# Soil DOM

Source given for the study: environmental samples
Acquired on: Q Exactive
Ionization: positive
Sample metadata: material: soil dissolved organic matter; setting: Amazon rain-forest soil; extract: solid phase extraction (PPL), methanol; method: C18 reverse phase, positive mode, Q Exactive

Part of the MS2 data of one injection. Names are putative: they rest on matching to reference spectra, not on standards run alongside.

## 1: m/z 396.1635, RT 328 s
strong (>30%): 283.0952 [C17H15O4+] 301.1056 [C17H17O5+ (C2H9NO3 lost)] 329.1005 [C18H17O6+ (CH9NO2 lost)] 347.1113 [C18H19O7+ (CH7NO lost)]
medium (5-30%): 227.1058 [C15H15O2+] 239.1062 [C16H15O2+] 255.1005 [C16H15O3+] 257.1162 [C16H17O3+] 273.1107 [C16H17O4+] 285.1109 [C17H17O4+] 303.1220 [C17H19O5+ (C2H7NO3 lost)] 311.0901 [C18H15O5+ (CH11NO3 lost)] 361.1263 [C19H21O7+ (H2O + NH3 lost)] 379.1363 [C19H23O8+ (NH3 lost)]
Assignment: C19H26NO8+; most likely C19H22O8 as [M+NH4]+. No structure assigned.

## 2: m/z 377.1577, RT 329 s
strong (>30%): 267.1365 [C18H19O2+] 285.1474 [C18H21O3+ (C2H4O4 lost)] 295.1310 [C19H19O3+ (CH6O4 lost)] 313.1417 [C19H21O4+ (CH2O2 + H2O lost)] 331.1525 [C19H23O5+ (CH2O2 lost)] 359.1479 [C20H23O6+ (H2O lost)] 377.1573 [C20H25O7+ (precursor)]
medium (5-30%): 181.1005 [C14H13+] 211.1477 [C16H19+] 227.1059 [C15H15O2+] 239.1438 257.1520 [C17H21O2+] 269.1534 [C18H21O2+] 297.1479 [C19H21O3+ (CH4O4 lost)]
Assignment: Composition C20H25O7+; not identified further.

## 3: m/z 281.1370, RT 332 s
strong (>30%): 83.0489 [C5H7O+] 135.0798 [C9H11O+] 171.1160 [C13H15+] 173.1318 [C13H17+] 189.1261 [C13H17O+ (C2H4O4 lost)] 199.1112 [C14H15O+ (CH6O4 lost)] 217.1213 [C14H17O2+ (CH2O2 + H2O lost)] 263.0795 281.1362 [C15H21O5+ (precursor)]
medium (5-30%): 131.0852 [C10H11+] 153.0905 [C9H13O2+] 207.0641 [C11H11O4+ (C4H10O lost)] 245.1158 [C15H17O3+ (2 H2O lost)] 263.1265 [C15H19O4+ (H2O lost)]
Assignment: C15H21O5+; most likely C15H20O5 as [M+H]+. No structure assigned.

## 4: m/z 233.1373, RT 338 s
strong (>30%): 111.0435 [C6H7O2+] 115.0748 [C6H11O2+] 129.0540 [C6H9O3+] 143.0696 [C7H11O3+ (C4H10O2 lost)] 161.0802 [C7H13O4+ (C4H8O lost)]
medium (5-30%): 83.0489 [C5H7O+] 97.0644 [C6H9O+] 101.0592 [C5H9O2+] 147.0645 [C6H11O4+ (C5H10O lost)]
weak (<5%): 151.0745
Assignment: C11H21O5+; most likely C11H20O5 as [M+H]+. No structure assigned.
Ranked candidates for C11H20O5 [M+H]+: 6-O-(4-hydroxybutyl) 1-O-methyl hexanedioate, COC(=O)CCCCC(=O)OCCCCO 0.26 | 7-(4-hydroxybutoxy)-7-oxoheptanoic acid, O=C(O)CCCCCC(=O)OCCCCO 0.16 | neopentyl glycol adipate, CC(C)(CO)COC(=O)CCCCC(=O)O 0.03 | something else 0.55

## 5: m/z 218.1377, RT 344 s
strong (>30%): 123.0799 [C8H11O+ (C2H9NO3 lost)] 151.0747 [C9H11O2+ (CH9NO2 lost)] 183.1008 [C10H15O3+ (H2O + NH3 lost)]
medium (5-30%): 95.0851 [C7H11+] 105.0694 [C8H9+] 141.0901 [C8H13O2+ (C2H7NO2 lost)] 169.0853 [C9H13O3+ (CH7NO lost)] 201.1111 [C10H17O4+ (NH3 lost)]
weak (<5%): 81.0696 133.0643 187.0953 [C9H15O4+ (CH5N lost)]
Assignment: Composition C10H20NO4+; not identified further.

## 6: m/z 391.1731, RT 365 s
strong (>30%): 149.0229 [C8H5O3+] 239.1413 [C17H19O+] 267.1369 [C18H19O2+] 285.1478 [C18H21O3+] 295.1317 [C19H19O3+ (C2H8O4 lost)] 313.1414 [C19H21O4+ (C2H6O3 lost)] 327.1575 [C20H23O4+ (CH2O2 + H2O lost)] 373.1640 [C21H25O6+ (H2O lost)]
medium (5-30%): 181.1007 [C14H13+] 211.1473 [C16H19+] 249.1258 [C18H17O+] 299.1622 [C19H23O3+ (C2H4O4 lost)] 345.1699 391.1699 [C21H27O7+ (precursor)]
Assignment: C21H27O7+; most likely C21H26O7 as [M+H]+. No structure assigned.

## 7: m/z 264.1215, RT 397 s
strong (>30%): 232.0957 [C13H14NO3+ (CH4O lost)] 264.1216 [C14H18NO4+ (precursor)]
medium (5-30%): 163.0750 [C10H11O2+] 192.0649 [C10H10NO3+ (C4H8O lost)] 204.1008 [C12H14NO2+ (C2H4O2 lost)] 206.0800 [C11H12NO3+ (C3H6O lost)] 217.0717 [C12H11NO3+•] 233.1039 [C13H15NO3+•] 234.0748 [C12H12NO4+ (C2H6 lost)] 249.0986 [C13H15NO4+•]
weak (<5%): 179.0694 [C10H11O3+ (C4H7NO lost)] 193.0719 234.1119 [C13H16NO3+ (CH2O lost)] 247.0953 [C14H15O4+ (NH3 lost)]
Assignment: Composition C14H18NO4+; not identified further.

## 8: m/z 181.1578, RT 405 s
strong (>30%): 81.0696 [C6H9+] 83.0854 [C6H11+ (C6H10O lost)] 93.0699 [C7H9+ (C5H12O lost)] 95.0853 [C7H11+ (C5H10O lost)] 97.1008 [C7H13+ (C5H8O lost)] 107.0853 [C8H11+ (C4H10O lost)] 121.1008 [C9H13+ (C3H8O lost)] 163.1478 [C12H19+ (H2O lost)] 181.1578 [C12H21O+ (precursor)]
medium (5-30%): 97.0644 [C6H9O+ (C6H12 lost)] 109.1006 [C8H13+ (C4H8O lost)] 111.9680 116.9714 123.0799 [C8H11O+ (C4H10 lost)]
Assignment: Composition C12H21O+; not identified further.

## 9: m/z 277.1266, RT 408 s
strong (>30%): 157.0489 [C7H9O4+]
medium (5-30%): 105.0177 [C3H5O4+] 129.0176 [C5H5O4+] 133.0489 [C5H9O4+]
weak (<5%): 139.0018 157.0143 203.0903 [C9H15O5+ (C3H6O2 lost)]
Assignment: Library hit: Triethyl citrate; C12H20O7; [M+H]+; CCOC(=O)CC(O)(CC(=O)OCC)C(=O)OCC.

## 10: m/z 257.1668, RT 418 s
strong (>30%): 257.1670 [C13H25N2OS+ (precursor)]
medium (5-30%): 93.0113 175.0892 [C7H15N2OS+ (C6H10 lost)]
weak (<5%): 83.0853 [C6H11+]
Assignment: C13H25N2OS+; most likely C13H24N2OS as [M+H]+. No structure assigned.

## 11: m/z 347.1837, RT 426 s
strong (>30%): 239.1781 [C18H23+] 283.1676 [C19H23O2+ (CH2O2 + H2O lost)] 329.1730 [C20H25O4+ (H2O lost)]
medium (5-30%): 119.0851 [C9H11+] 157.1004 [C12H13+] 169.1003 [C13H13+] 183.1160 [C14H15+] 197.1320 [C15H17+] 227.1787 [C17H23+] 237.1631 [C18H21+] 255.1731 [C18H23O+ (C2H4O4 lost)] 265.1590 301.1777 [C19H25O3+ (CH2O2 lost)] 347.1832 [C20H27O5+ (precursor)]
Assignment: C20H27O5+; most likely C20H26O5 as [M+H]+. No structure assigned.
Ranked candidates for C20H26O5 [M+H]+: 1beta-methyl-gibberellin A4, C=C1CC23CC1CCC2C12OC(=O)C(C)(C(O)CC1C)C2C3C(=O)O 0.07 | Gibberellin A37, C=C1CC23CC1CCC2C12CCC(O)C(C)(C(=O)OC1)C2C3C(=O)O 0.04 | Gibberellin A44, C=C1CC23CC1(O)CCC2C12CCCC(C)(C(=O)OC1)C2C3C(=O)O 0.04 | 2beta-methyl-gibberellin A4, C=C1CC23CC1CCC2C12CC(C)C(O)C(C)(C(=O)O1)C2C3C(=O)O 0.04 | C=C1CC23CC1CC(O)C2C12CCCC(C)(C(=O)OC1)C2C3C(=O)O 0.04 | something else 0.77

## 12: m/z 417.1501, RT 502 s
strong (>30%): 417.1496 [C20H26NaO8+ (precursor)]
medium (5-30%): 155.0671 [C6H12NaO3+] 303.0823 [C14H16NaO6+]
weak (<5%): 97.0170 115.0755 137.0569 [C6H10NaO2+] 188.2297 189.0144 [C8H6NaO4+]
Assignment: C20H26NaO8+; most likely C20H26O8 as [M+Na]+. No structure assigned.
Ranked candidates for C20H26O8 [M+Na]+: 6-[2-(5-carboxypentoxycarbonyl)benzoyl]oxyhexanoic acid, O=C(O)CCCCCOC(=O)c1ccccc1C(=O)OCCCCCC(=O)O 0.23 | bis(2-hydroxyhexanoyl) benzene-1,2-dicarboxylate, CCCCC(O)C(=O)OC(=O)c1ccccc1C(=O)OC(=O)C(O)CCCC 0.03 | CC(C)(C)C(OC(=O)c1ccccc1C(=O)OC(C(=O)O)C(C)(C)C)C(=O)O 0.03 | something else 0.71

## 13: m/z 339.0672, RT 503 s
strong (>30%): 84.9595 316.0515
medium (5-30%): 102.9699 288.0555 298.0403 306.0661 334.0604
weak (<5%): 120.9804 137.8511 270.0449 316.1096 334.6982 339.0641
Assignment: Not annotated.

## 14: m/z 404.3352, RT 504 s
strong (>30%): 88.0755 [C4H10NO+] 404.3353 [C22H46NO5+ (precursor)]
medium (5-30%): 106.0859 [C4H12NO2+] 325.2714 [C20H37O3+ (C2H9NO2 lost)] 343.2826 [C20H39O4+ (C2H7NO lost)] 386.3262
weak (<5%): 368.3165
Assignment: C22H46NO5+; most likely C22H45NO5 as [M+H]+. No structure assigned.
Ranked candidates for C22H45NO5 [M+H]+: CCCCCCCCC(O)C(O)CCCCCCCC(=O)N(CCO)CCO (in silico) 0.15 | something else 0.85

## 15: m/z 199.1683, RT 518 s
strong (>30%): 81.0697 [C6H9+] 107.0850 [C8H11+ (C4H12O2 lost)] 163.1474 [C12H19+ (2 H2O lost)] 199.1675 [C12H23O2+ (precursor)]
medium (5-30%): 83.0853 [C6H11+] 85.0646 [C5H9O+] 93.0695 [C7H9+] 95.0852 [C7H11+] 99.0801 [C6H11O+] 100.0754 121.1006 [C9H13+ (C3H10O2 lost)] 123.1163 [C9H15+ (C3H8O2 lost)] 125.0022 158.1536
Assignment: Composition C12H23O2+; not identified further.

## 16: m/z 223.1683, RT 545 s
strong (>30%): 93.0696 [C7H9+] 97.0646 [C6H9O+] 121.1005 [C9H13+] 131.0849 145.1006 [C11H13+ (C3H10O2 lost)] 147.1165 [C11H15+ (C3H8O2 lost)] 149.0228 187.1476 [C14H19+ (2 H2O lost)] 223.1681 [C14H23O2+ (precursor)]
medium (5-30%): 95.0852 [C7H11+] 105.0694 [C8H9+] 107.0850 [C8H11+] 109.1009 [C8H13+] 205.1577 [C14H21O+ (H2O lost)]
Assignment: Composition C14H23O2+; not identified further.

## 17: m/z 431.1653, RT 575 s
strong (>30%): 431.1651 [C21H28NaO8+ (precursor)]
medium (5-30%): 129.0905 [C7H13O2+] 155.0671 [C6H12NaO3+] 303.0822 [C14H16NaO6+] 317.0980 [C15H18NaO6+]
weak (<5%): 91.0573 159.0905 162.8832 169.0832 [C7H14NaO3+] 189.0150 [C8H6NaO4+] 222.0973 344.9753
Assignment: C21H28NaO8+; most likely C21H28O8 as [M+Na]+. No structure assigned.

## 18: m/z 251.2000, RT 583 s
strong (>30%): 81.0697 [C6H9+] 95.0851 [C7H11+] 109.1008 [C8H13+] 123.1164 [C9H15+]
medium (5-30%): 79.0541 [C6H7+] 83.0854 [C6H11+] 93.0696 [C7H9+] 107.0853 [C8H11+] 121.1006 [C9H13+] 133.1004 [C10H13+] 135.1164 [C10H15+] 209.1164 233.1893 [C16H25O+ (H2O lost)] 251.1998 [C16H27O2+ (precursor)]
Assignment: Composition C16H27O2+; not identified further.

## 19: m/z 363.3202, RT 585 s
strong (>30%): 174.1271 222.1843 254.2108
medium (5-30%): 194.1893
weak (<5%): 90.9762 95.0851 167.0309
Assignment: No annotation.

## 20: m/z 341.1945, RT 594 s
strong (>30%): 207.1007 [C12H15O3+] 235.0954 267.1212 [C14H19O5+ (C4H10O lost)]
medium (5-30%): 85.0281 [C4H5O2+] 113.0229 [C5H5O3+] 197.1526 [C12H21O2+] 253.1053 [C13H17O5+ (C5H12O lost)]
weak (<5%): 95.0158 115.0387 127.0751 141.0904 145.0487 [C6H9O4+] 179.1057 [C11H15O2+] 323.2390
Assignment: C18H29O6+; most likely C18H28O6 as [M+H]+. No structure assigned.

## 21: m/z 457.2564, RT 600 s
strong (>30%): 379.2253 [C25H31O3+ (C2H6O3 lost)] 397.2355 [C25H33O4+ (C2H4O2 lost)]
medium (5-30%): 123.0797 [C8H11O+] 123.1163 [C9H15+] 151.1107 [C10H15O+] 187.1111 [C13H15O+] 189.1270 [C13H17O+] 199.1103 [C14H15O+] 213.1256 [C15H17O+] 225.1262 [C16H17O+] 241.1205 [C16H17O2+] 243.1369 [C16H19O2+] 355.2249 [C23H31O3+] 369.2436
Assignment: Composition C27H37O6+; not identified further.

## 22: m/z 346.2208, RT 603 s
strong (>30%): 99.0801 [C6H11O+] 111.0435 [C6H7O2+] 167.1055 [C10H15O2+] 171.0643 [C8H11O4+] 209.1165 227.1269 [C12H19O4+]
medium (5-30%): 90.9763 107.0850 [C8H11+] 115.0386 [C5H7O3+] 129.0541 [C6H9O3+] 149.0951 [C10H13O+] 153.0904 [C9H13O2+] 297.1681 [C16H25O5+ (CH7NO lost)] 311.1832 [C17H27O5+ (H2O + NH3 lost)]
Assignment: C17H32NO6+; most likely C17H28O6 as [M+NH4]+. No structure assigned.

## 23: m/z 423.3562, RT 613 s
strong (>30%): 182.1536 [C11H20NO+] 210.1847 [C13H24NO+] 391.3308 [C24H43N2O2+ (CH4O lost)]
medium (5-30%): 107.0845 [C8H11+] 129.0903 [C7H13O2+] 135.1158 [C10H15+] 146.0168 168.9275 199.1797 [C11H23N2O+] 237.9004 344.2589 356.2943 [C24H38NO+ (CH9NO2 lost)] 374.3034 [C24H40NO2+ (CH7NO lost)] 423.3611 [C25H47N2O3+ (precursor)]
Assignment: Composition C25H47N2O3+; not identified further.

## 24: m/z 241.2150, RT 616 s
strong (>30%): 241.2151 [C15H29O2+ (precursor)]
medium (5-30%): 81.0697 [C6H9+] 83.0853 [C6H11+] 93.0695 [C7H9+] 95.0851 [C7H11+] 97.1008 [C7H13+] 107.0851 [C8H11+] 109.1007 [C8H13+] 121.1006 [C9H13+] 123.1163 [C9H15+] 135.1161 149.1319 205.1944 [C15H25+ (2 H2O lost)]
weak (<5%): 163.1474 [C12H19+ (C3H10O2 lost)]
Assignment: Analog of FA 20:2; mass difference -68.0626, -C5H8. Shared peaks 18, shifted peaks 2. Formula C15H28O2, [M+H]+. The formula is firmer than the structure.

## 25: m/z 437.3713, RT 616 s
strong (>30%): 210.1843 [C13H24NO+] 385.3081 402.3356 [C26H44NO2+ (H2O + NH3 lost)]
medium (5-30%): 81.0698 [C6H9+] 93.0695 [C7H9+] 95.0852 [C7H11+] 121.1005 [C9H13+] 145.1004 [C11H13+] 149.1321 [C11H17+] 227.2112 [C13H27N2O+] 384.3252 [C26H42NO+ (2 H2O + NH3 lost)] 403.3191 420.3444 [C26H46NO3+ (NH3 lost)] 437.3758 [C26H49N2O3+ (precursor)]
Assignment: Composition C26H49N2O3+; not identified further.

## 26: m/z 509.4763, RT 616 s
strong (>30%): 130.1584 [C8H20N+] 255.2419 [C15H31N2O+]
medium (5-30%): 156.1377 [C9H18NO+]
Assignment: Composition C30H61N4O2+; not identified further.

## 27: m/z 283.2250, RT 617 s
strong (>30%): 265.2148 [C17H29O2+ (H2O lost)]
medium (5-30%): 81.0697 [C6H9+] 93.0695 [C7H9+] 95.0851 [C7H11+] 97.0644 [C6H9O+] 107.0852 [C8H11+] 109.1007 [C8H13+] 121.1006 [C9H13+] 133.1004 [C10H13+] 135.1162 [C10H15+] 147.1162 [C11H15+] 229.1943 [C17H25+ (3 H2O lost)] 247.2047 [C17H27O+ (2 H2O lost)] 283.2266 [C17H31O3+ (precursor)]
Assignment: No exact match. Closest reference: FA 18:2;O ([M+H]+ 297.2424), shifted by -14.0157 (-CH2). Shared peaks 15, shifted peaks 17. Formula C17H30O3, [M+H]+. Most simply one CH2 fewer (demethylated form or lower homolog), position undetermined. The formula is firmer than the structure.

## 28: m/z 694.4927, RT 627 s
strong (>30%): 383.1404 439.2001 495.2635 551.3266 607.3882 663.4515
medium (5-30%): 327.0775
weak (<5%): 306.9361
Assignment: Unassigned.

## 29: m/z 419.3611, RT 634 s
strong (>30%): 419.3613 [C26H47N2O2+ (precursor)]
medium (5-30%): 210.1841 [C13H24NO+] 401.3502 [C26H45N2O+ (H2O lost)] 402.3349 [C26H44NO2+ (NH3 lost)]
weak (<5%): 81.0697 [C6H9+] 91.0537 [C7H7+] 93.0693 [C7H9+] 95.0851 [C7H11+] 121.1004 [C9H13+] 174.1268 [C12H16N+] 192.1731 [C13H22N+] 209.1994 [C13H25N2+] 384.3260 385.3094
Assignment: Composition C26H47N2O2+; not identified further.

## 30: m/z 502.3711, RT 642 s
strong (>30%): 89.0594 121.0642 [C8H9O+] 133.0853 165.0905 [C10H13O2+] 174.1269 [C12H16N+] 291.2296 359.2054 [C18H31O7+]
medium (5-30%): 85.1010 [C6H13+] 147.0798 [C10H11O+] 177.1112 209.1172 [C12H17O3+] 247.2053 [C17H27O+] 485.3408 487.0330
Assignment: Composition C27H52NO7+; not identified further.

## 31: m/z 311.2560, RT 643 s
strong (>30%): 81.0697 [C6H9+] 95.0851 [C7H11+] 121.1007 [C9H13+] 275.2354 [C19H31O+ (2 H2O lost)] 293.2462 [C19H33O2+ (H2O lost)]
medium (5-30%): 83.0854 [C6H11+] 93.0695 [C7H9+] 97.0645 [C6H9O+] 107.0852 [C8H11+] 109.1007 [C8H13+] 135.1160 [C10H15+] 149.1320 [C11H17+] 270.3149 311.2547 [C19H35O3+ (precursor)]
Assignment: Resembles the [M+H]+ spectrum of FA 20:2 (m/z 309.2788); the precursor differs by +O -CH2. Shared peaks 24, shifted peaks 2. That gives C19H34O3 ([M+H]+). The link is tentative.

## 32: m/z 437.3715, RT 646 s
strong (>30%): 210.1843 [C13H24NO+]
medium (5-30%): 95.0850 [C7H11+] 227.2112 [C13H27N2O+] 228.1948 [C13H26NO2+] 437.3715 [C26H49N2O3+ (precursor)]
weak (<5%): 81.0697 109.1003 420.3434
Assignment: Composition C26H49N2O3+; not identified further.

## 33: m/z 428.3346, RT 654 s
strong (>30%): 81.0697 [C6H9+] 83.0854 [C6H11+] 95.0851 [C7H11+] 97.1008 [C7H13+] 109.1007 [C8H13+] 301.2871 [C22H37+] 319.2980 [C22H39O+] 336.3246 [C22H42NO+ (C2H4O4 lost)]
medium (5-30%): 111.1161 [C8H15+] 121.0639 [C8H9O+] 121.1007 [C9H13+] 135.1164 [C10H15+] 271.1522 [C14H23O5+] 311.2935 [C20H39O2+]
Assignment: Composition C24H46NO5+; not identified further.
